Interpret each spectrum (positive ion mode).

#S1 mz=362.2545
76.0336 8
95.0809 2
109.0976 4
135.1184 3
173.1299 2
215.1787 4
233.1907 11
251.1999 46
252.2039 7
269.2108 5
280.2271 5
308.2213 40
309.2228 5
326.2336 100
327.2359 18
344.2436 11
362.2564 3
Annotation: C18H36NO6+; most likely C18H35NO6 as [M+H]+. No structure assigned. Likely class: Carboxylic acids and derivatives. (p = 0.99). RT 170 s.
Chance of each structure for C18H35NO6 [M+H]+: O=C(O)CNC(=O)CCCCCCCC(O)C(O)CCCCCCO (in silico), p=0.17 | none of these, p=0.83
Fragment ions: 215.1787 = C16H23+ | 233.1907 = C16H25O+ | 251.1999 = C16H27O2+ | 269.2108 = C16H29O3+ (C2H7NO3 lost) | 280.2271 = C17H30NO2+ (CH6O4 lost) | 308.2213 = C18H30NO3+ (3 H2O lost) | 326.2336 = C18H32NO4+ (2 H2O lost) | 344.2436 = C18H34NO5+ (H2O lost) | 362.2564 = precursor

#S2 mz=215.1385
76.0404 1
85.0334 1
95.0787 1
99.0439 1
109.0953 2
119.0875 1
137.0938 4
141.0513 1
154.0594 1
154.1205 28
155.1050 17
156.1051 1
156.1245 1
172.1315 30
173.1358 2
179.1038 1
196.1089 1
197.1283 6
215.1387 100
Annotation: The ion is C10H19N2O3+. (p = 1.00). RT 149 s.
Fragment ions: 137.0938 = C9H13O+ (CH6N2O2 lost) | 154.1205 = C9H16NO+ (CH3NO2 lost) | 155.1050 = C9H15O2+ (CH4N2O lost) | 172.1315 = C9H18NO2+ (HNCO lost) | 197.1283 = C10H17N2O2+ (H2O lost) | 215.1387 = precursor

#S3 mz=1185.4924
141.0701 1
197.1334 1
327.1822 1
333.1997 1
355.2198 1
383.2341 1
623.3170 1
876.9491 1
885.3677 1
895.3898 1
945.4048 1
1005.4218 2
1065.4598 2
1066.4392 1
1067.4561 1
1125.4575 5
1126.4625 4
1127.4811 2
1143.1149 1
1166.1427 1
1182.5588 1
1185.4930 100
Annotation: Not annotated. RT 254 s.

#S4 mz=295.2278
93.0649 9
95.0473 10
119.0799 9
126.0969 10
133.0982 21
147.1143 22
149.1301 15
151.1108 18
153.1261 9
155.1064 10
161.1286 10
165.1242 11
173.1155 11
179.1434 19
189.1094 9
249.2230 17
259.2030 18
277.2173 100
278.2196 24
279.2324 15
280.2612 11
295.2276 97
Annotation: The ion is C18H31O3+. (p = 0.98). RT 244 s.
Fragment ions: 95.0473 = C6H7O+ | 151.1108 = C10H15O+ | 153.1261 = C10H17O+ | 155.1064 = C9H15O2+ | 173.1155 = C9H17O3+ | 179.1434 = C12H19O+ | 259.2030 = C18H27O+ (2 H2O lost) | 277.2173 = C18H29O2+ (H2O lost) | 295.2276 = precursor

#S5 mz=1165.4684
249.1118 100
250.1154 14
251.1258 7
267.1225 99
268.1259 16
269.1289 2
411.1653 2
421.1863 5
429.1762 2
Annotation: The ion is C56H77O26+. Likely class: Lignan glycosides. (p = 1.00). RT 151 s.
Chance of each structure for C28H38O13 [2M+H]+: Lyoniresinol 9'-glucoside, COc1cc(C2c3c(cc(OC)c(O)c3OC)CC(CO)C2COC2OC(CO)C(O)C(O)C2O)cc(OC)c1O, p=0.30 | Lyoniresinol 9-glucoside, COc1cc(C2c3c(cc(OC)c(O)c3OC)CC(COC3OC(CO)C(O)C(O)C3O)C2CO)cc(OC)c1O, p=0.12 | COc1cc(C2c3c(cc(OC)c(OC)c3O)CC(COC3OC(CO)C(O)C(O)C3O)C2CO)cc(O)c1OC, p=0.03 | none of these, p=0.55
Fragment ions: 249.1118 = C14H17O4+ | 251.1258 = C14H19O4+ | 267.1225 = C14H19O5+

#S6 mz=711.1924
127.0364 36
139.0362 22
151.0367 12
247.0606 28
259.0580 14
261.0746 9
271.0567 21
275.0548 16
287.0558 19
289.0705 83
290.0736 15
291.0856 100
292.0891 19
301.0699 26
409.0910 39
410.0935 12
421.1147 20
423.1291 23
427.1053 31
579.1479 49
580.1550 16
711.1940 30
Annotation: C35H35O16+; most likely C35H34O16 as [M+H]+. No structure assigned. Likely class: Flavonoids. (p = 0.99). RT 127 s.
Chance of each structure for C35H34O16 [M+H]+: Oc1cc(O)c2c(c1)OC(c1ccc(O)c(O)c1)C(OC1OCC(O)C(O)C1O)C2c1c(O)cc(O)c2c1OC(c1ccc(O)c(O)c1)C(O)C2 (in silico), p=0.09 | Oc1cc(O)c2c(c1)OC(c1ccc(O)c(O)c1)C(O)C2c1c(OC2OCC(O)C(O)C2O)cc(O)c2c1OC(c1ccc(O)c(O)c1)C(O)C2, p=0.07 | none of these, p=0.84
Fragment ions: 151.0367 = C8H7O3+ | 247.0606 = C13H11O5+ | 259.0580 = C14H11O5+ | 261.0746 = C14H13O5+ | 271.0567 = C15H11O5+ | 275.0548 = C14H11O6+ | 287.0558 = C15H11O6+ | 289.0705 = C15H13O6+ | 291.0856 = C15H15O6+ | 301.0699 = C16H13O6+ | 409.0910 = C22H17O8+ | 427.1053 = C15H23O14+ | 579.1479 = C30H27O12+ | 711.1940 = precursor

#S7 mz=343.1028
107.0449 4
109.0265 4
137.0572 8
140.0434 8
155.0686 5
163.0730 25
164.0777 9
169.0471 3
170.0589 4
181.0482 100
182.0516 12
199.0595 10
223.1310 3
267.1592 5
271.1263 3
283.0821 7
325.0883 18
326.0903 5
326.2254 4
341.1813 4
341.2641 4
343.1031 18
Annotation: The ion is C15H19O9+. (p = 0.99). RT 171 s.
Fragment ions: 155.0686 = C8H11O3+ | 163.0730 = C10H11O2+ | 181.0482 = C9H9O4+ | 199.0595 = C9H11O5+ | 283.0821 = C13H15O7+ (C2H4O2 lost) | 325.0883 = C15H17O8+ (H2O lost) | 343.1031 = precursor

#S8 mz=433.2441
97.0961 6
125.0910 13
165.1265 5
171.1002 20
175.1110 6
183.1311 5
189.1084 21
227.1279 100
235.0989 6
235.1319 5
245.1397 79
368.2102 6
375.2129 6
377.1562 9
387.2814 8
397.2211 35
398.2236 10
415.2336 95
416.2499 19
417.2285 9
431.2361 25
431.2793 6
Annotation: Tentative composition C21H37O9+. RT 210 s.
Fragment ions: 165.1265 = C11H17O+ | 171.1002 = C9H15O3+ | 175.1110 = C12H15O+ | 227.1279 = C12H19O4+ | 235.1319 = C14H19O3+ | 245.1397 = C12H21O5+ | 397.2211 = C21H33O7+ (2 H2O lost) | 415.2336 = C21H35O8+ (H2O lost)

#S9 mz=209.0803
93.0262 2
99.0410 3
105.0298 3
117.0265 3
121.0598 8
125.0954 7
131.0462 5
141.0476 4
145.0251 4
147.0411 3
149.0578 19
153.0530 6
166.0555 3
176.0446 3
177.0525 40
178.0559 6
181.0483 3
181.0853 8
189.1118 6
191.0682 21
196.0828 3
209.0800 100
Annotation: C11H13O4+; most likely C11H12O4 as [M+H]+. No structure assigned. (p = 0.90). RT 168 s.
Chance of each structure for C11H12O4 [M+H]+: Sinapaldehyde, COc1cc(C=CC=O)cc(OC)c1O, p=0.33 | Methyl ferulate, COC(=O)C=Cc1ccc(O)c(OC)c1, p=0.04 | none of these, p=0.63
Fragment ions: 125.0954 = C8H13O+ (C3O3 lost) | 149.0578 = C9H9O2+ (C2H4O2 lost) | 153.0530 = C8H9O3+ (C3H4O lost) | 177.0525 = C10H9O3+ (CH4O lost) | 181.0483 = C9H9O4+ (C2H4 lost) | 181.0853 = C10H13O3+ (CO lost) | 191.0682 = C11H11O3+ (H2O lost) | 209.0800 = precursor

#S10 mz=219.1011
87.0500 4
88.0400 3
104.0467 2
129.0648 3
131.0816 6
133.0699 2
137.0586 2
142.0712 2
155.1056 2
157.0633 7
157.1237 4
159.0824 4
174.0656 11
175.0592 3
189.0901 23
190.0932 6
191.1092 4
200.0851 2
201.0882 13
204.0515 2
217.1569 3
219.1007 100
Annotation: The ion is C13H15O3+. (p = 0.95). RT 159 s.
Fragment ions: 137.0586 = C8H9O2+ (C5H6O lost) | 157.0633 = C11H9O+ (C2H6O2 lost) | 189.0901 = C12H13O2+ (CH2O lost) | 201.0882 = C13H13O2+ (H2O lost) | 219.1007 = precursor

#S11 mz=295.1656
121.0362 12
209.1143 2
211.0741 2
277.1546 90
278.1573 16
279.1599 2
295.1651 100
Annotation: C15H23N2O4+ fits the precursor and fragments; [M+H]+ of C15H22N2O4. Structure not assigned. RT 178 s.
Fragment ions: 277.1546 = C15H21N2O3+ (H2O lost) | 295.1651 = precursor

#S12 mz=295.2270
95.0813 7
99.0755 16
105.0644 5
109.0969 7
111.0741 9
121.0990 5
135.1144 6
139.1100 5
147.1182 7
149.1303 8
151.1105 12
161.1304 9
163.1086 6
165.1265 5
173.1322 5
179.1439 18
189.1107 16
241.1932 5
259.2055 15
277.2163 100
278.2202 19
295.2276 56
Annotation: The ion is C18H31O3+. (p = 1.00). RT 203 s.
Fragment ions: 121.0990 = C9H13+ | 139.1100 = C9H15O+ | 149.1303 = C11H17+ | 151.1105 = C10H15O+ | 161.1304 = C12H17+ | 165.1265 = C11H17O+ | 179.1439 = C12H19O+ | 241.1932 = C18H25+ (3 H2O lost) | 259.2055 = C18H27O+ (2 H2O lost) | 277.2163 = C18H29O2+ (H2O lost) | 295.2276 = precursor

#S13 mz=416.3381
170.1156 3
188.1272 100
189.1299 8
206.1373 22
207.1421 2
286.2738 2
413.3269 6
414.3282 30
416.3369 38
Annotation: C23H46NO5+; most likely C23H45NO5 as [M+H]+. No structure assigned. Likely class: Fatty Acyls. (p = 0.91). RT 305 s.
Chance of each structure for C23H45NO5 [M+H]+: CCCCCCCCCCCCCC(=O)OCCCNC(=O)C(O)C(C)(C)CO (in silico), p=0.20 | none of these, p=0.80
Fragment ions: 188.1272 = C9H18NO3+ | 206.1373 = C9H20NO4+ | 416.3369 = precursor

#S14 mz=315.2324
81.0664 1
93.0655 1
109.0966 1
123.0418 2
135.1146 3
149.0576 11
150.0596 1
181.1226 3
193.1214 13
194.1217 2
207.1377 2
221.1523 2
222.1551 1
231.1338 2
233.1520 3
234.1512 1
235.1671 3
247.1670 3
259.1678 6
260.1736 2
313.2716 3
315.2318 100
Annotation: The ion is C21H31O2+. (p = 0.99). RT 310 s.
Chance of each structure for C21H30O2 [M+H]+: delta-8-tetrahydrocannabinol, CCCCCc1cc(O)c2c(c1)OC(C)(C)C1CC=C(C)CC21, p=0.16 | Isotetrahydrocannabinol, C=C(C)C1CCC2(C)CC1c1c(O)cc(CCCCC)cc1O2, p=0.10 | Cannabidiol, C=C(C)C1CCC(C)=CC1c1c(O)cc(CCCCC)cc1O, p=0.09 | Cannabichromene, CCCCCc1cc(O)c2c(c1)OC(C)(CCC=C(C)C)C=C2, p=0.05 | Abnormal cannabidiol, C=C(C)C1CCC(C)=CC1c1c(O)cc(O)cc1CCCCC, p=0.04 | none of these, p=0.56
Fragment ions: 123.0418 = C7H7O2+ | 135.1146 = C10H15+ | 149.0576 = C9H9O2+ | 181.1226 = C11H17O2+ | 193.1214 = C12H17O2+ | 207.1377 = C13H19O2+ | 221.1523 = C14H21O2+ (C7H10 lost) | 233.1520 = C15H21O2+ (C6H10 lost) | 235.1671 = C15H23O2+ (C6H8 lost) | 247.1670 = C16H23O2+ (C5H8 lost) | 259.1678 = C17H23O2+ (C4H8 lost) | 315.2318 = precursor

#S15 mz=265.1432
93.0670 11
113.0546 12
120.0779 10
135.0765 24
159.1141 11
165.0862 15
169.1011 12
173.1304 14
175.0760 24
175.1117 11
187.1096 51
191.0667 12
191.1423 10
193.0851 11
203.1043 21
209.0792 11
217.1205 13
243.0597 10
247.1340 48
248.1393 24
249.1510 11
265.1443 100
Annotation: The ion is C15H21O4+. (p = 0.96). RT 129 s.
Fragment ions: 169.1011 = C13H13+ (C2H8O4 lost) | 173.1304 = C13H17+ (C2H4O4 lost) | 175.0760 = C11H11O2+ (C4H10O2 lost) | 175.1117 = C12H15O+ (C3H6O3 lost) | 187.1096 = C13H15O+ (C2H6O3 lost) | 191.1423 = C13H19O+ (C2H2O3 lost) | 193.0851 = C11H13O3+ (C4H8O lost) | 203.1043 = C13H15O2+ (C2H6O2 lost) | 209.0792 = C11H13O4+ (C4H8 lost) | 217.1205 = C14H17O2+ (CH4O2 lost) | 247.1340 = C15H19O3+ (H2O lost) | 265.1443 = precursor

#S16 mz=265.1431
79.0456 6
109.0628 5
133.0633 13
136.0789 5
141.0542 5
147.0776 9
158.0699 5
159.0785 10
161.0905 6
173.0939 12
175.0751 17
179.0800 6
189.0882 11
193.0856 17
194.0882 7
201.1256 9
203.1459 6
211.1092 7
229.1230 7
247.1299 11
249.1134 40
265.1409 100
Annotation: The ion is C15H21O4+. (p = 0.98). RT 144 s.
Chance of each structure for C15H20O4 [M+H]+: Coronopilin, C=C1C(=O)OC2C1CCC(C)C1(O)CCC(=O)C21C, p=0.10 | Michelenolide, C=C1C(=O)OC2C1CCC1(C)OC1CCC1(C)OC21, p=0.07 | 14-Hydroxy-Parthenolide, C=C1C(=O)OC2C1CCC(CO)=CCCC1(C)OC21, p=0.06 | none of these, p=0.77
Fragment ions: 109.0628 = C7H9O+ | 133.0633 = C9H9O+ | 141.0542 = C7H9O3+ | 159.0785 = C11H11O+ | 173.0939 = C12H13O+ (C3H8O3 lost) | 175.0751 = C11H11O2+ (C4H10O2 lost) | 189.0882 = C12H13O2+ (C3H8O2 lost) | 193.0856 = C11H13O3+ (C4H8O lost) | 201.1256 = C14H17O+ (CH2O2 + H2O lost) | 211.1092 = C15H15O+ (3 H2O lost) | 229.1230 = C15H17O2+ (2 H2O lost) | 247.1299 = C15H19O3+ (H2O lost) | 249.1134 = C14H17O4+ (CH4 lost) | 265.1409 = precursor

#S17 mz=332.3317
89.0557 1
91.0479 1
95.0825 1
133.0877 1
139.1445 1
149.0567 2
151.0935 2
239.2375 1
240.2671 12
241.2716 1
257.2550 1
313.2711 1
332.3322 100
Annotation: Benzyl-dimethyl-tetradecylammonium, CCCCCCCCCCCCCC[N+](C)(C)Cc1ccccc1 or a close isomer (C23H42N, [M]+). (p = 0.98). RT 309 s.
Chance of each structure for C23H42N [M]+: Benzyl-dimethyl-tetradecylammonium, CCCCCCCCCCCCCC[N+](C)(C)Cc1ccccc1, p=0.47 | benzyl-dodecyl-diethylazanium, CCCCCCCCCCCC[N+](CC)(CC)Cc1ccccc1, p=0.03 | none of these, p=0.50
Fragment ions: 240.2671 = C16H34N+ (C7H8 lost) | 332.3322 = precursor

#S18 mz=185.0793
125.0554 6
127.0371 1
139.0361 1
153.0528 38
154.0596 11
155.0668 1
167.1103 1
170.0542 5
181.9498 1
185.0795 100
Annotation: [M+H]+ of 3,4,5-Trimethoxyphenol (C9H12O4); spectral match. COc1cc(O)cc(OC)c1OC. RT 134 s.
Fragment ions: 127.0371 = C6H7O3+ (C3H6O lost) | 153.0528 = C8H9O3+ (CH4O lost) | 185.0795 = precursor

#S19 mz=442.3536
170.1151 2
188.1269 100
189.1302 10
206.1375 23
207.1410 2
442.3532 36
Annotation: C25H48NO5+; most likely C25H47NO5 as [M+H]+. No structure assigned. Likely class: Fatty Acyls. (p = 0.97). RT 312 s.
Fragment ions: 188.1269 = C9H18NO3+ | 206.1375 = C9H20NO4+ | 442.3532 = precursor

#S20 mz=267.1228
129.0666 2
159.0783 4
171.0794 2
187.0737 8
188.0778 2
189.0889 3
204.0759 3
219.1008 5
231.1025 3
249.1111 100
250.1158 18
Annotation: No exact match. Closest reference: Citrinin, CC1=c2c(C)c(O)c(C(=O)O)c(O)c2=COC1C ([M+H]+ 251.0914), shifted by +16.0313 (+CH4). (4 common, 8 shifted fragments) So [M+H]+ of C14H18O5. The formula is firmer than the structure. RT 153 s.
Fragment ions: 159.0783 = C11H11O+ | 187.0737 = C12H11O2+ (C2H8O3 lost) | 189.0889 = C12H13O2+ (C2H6O3 lost) | 219.1008 = C13H15O3+ (CH4O2 lost) | 231.1025 = C14H15O3+ (2 H2O lost) | 249.1111 = C14H17O4+ (H2O lost)

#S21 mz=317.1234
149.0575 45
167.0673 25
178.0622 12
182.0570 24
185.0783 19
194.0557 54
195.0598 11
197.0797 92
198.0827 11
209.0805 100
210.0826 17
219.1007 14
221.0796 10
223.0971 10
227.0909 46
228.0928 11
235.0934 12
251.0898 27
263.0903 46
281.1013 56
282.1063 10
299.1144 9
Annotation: C14H21O8+; most likely C14H20O8 as [M+H]+. No structure assigned. (p = 0.99). RT 137 s.
Fragment ions: 149.0575 = C9H9O2+ | 185.0783 = C9H13O4+ | 197.0797 = C10H13O4+ | 209.0805 = C11H13O4+ | 219.1007 = C13H15O3+ (CH6O5 lost) | 221.0796 = C12H13O4+ (C2H8O4 lost) | 223.0971 = C12H15O4+ (C2H6O4 lost) | 227.0909 = C11H15O5+ (C3H6O3 lost) | 235.0934 = C13H15O4+ (CH6O4 lost) | 251.0898 = C13H15O5+ (CH6O3 lost) | 263.0903 = C14H15O5+ (3 H2O lost) | 281.1013 = C14H17O6+ (2 H2O lost) | 299.1144 = C14H19O7+ (H2O lost)

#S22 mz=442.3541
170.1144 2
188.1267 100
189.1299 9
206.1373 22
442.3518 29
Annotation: C25H48NO5+; most likely C25H47NO5 as [M+H]+. No structure assigned. Likely class: Fatty Acyls. (p = 0.97). RT 311 s.
Fragment ions: 188.1267 = C9H18NO3+ | 206.1373 = C9H20NO4+ | 442.3518 = precursor

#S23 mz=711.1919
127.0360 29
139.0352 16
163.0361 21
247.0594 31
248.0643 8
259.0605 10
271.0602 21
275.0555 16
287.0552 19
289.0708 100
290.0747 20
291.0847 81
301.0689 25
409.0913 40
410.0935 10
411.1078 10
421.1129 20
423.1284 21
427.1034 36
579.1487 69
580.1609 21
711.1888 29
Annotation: C35H35O16+; most likely C35H34O16 as [M+H]+. No structure assigned. (p = 0.99). RT 129 s.
Chance of each structure for C35H34O16 [M+H]+: Oc1cc(O)c2c(c1)OC(c1ccc(O)c(O)c1)C(OC1OCC(O)C(O)C1O)C2c1c(O)cc(O)c2c1OC(c1ccc(O)c(O)c1)C(O)C2 (in silico), p=0.09 | Oc1cc(O)c2c(c1)OC(c1ccc(O)c(O)c1)C(O)C2c1c(OC2OCC(O)C(O)C2O)cc(O)c2c1OC(c1ccc(O)c(O)c1)C(O)C2, p=0.07 | none of these, p=0.84
Fragment ions: 247.0594 = C13H11O5+ | 259.0605 = C14H11O5+ | 271.0602 = C15H11O5+ | 275.0555 = C14H11O6+ | 287.0552 = C15H11O6+ | 289.0708 = C15H13O6+ | 291.0847 = C15H15O6+ | 301.0689 = C16H13O6+ | 409.0913 = C22H17O8+ | 579.1487 = C30H27O12+ | 711.1888 = precursor

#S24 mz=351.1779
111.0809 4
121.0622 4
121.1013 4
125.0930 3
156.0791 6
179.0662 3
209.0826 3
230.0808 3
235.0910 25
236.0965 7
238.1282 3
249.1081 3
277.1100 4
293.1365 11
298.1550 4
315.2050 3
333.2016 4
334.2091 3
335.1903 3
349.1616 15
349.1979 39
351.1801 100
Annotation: Unassigned. RT 180 s.

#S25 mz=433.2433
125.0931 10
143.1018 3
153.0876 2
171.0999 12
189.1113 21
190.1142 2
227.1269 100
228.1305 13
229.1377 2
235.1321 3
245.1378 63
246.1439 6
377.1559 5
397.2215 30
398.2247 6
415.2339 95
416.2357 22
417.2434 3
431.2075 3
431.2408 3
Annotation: Tentative composition C21H37O9+. RT 209 s.
Fragment ions: 171.0999 = C9H15O3+ | 189.1113 = C9H17O4+ | 227.1269 = C12H19O4+ | 245.1378 = C12H21O5+ | 397.2215 = C21H33O7+ (2 H2O lost) | 415.2339 = C21H35O8+ (H2O lost)

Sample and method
Sample origin: Homo sapiens
Instrument: maXis
Clinical group: healthy
Material: skin
Dataset: DrugMetabolism
Keywords: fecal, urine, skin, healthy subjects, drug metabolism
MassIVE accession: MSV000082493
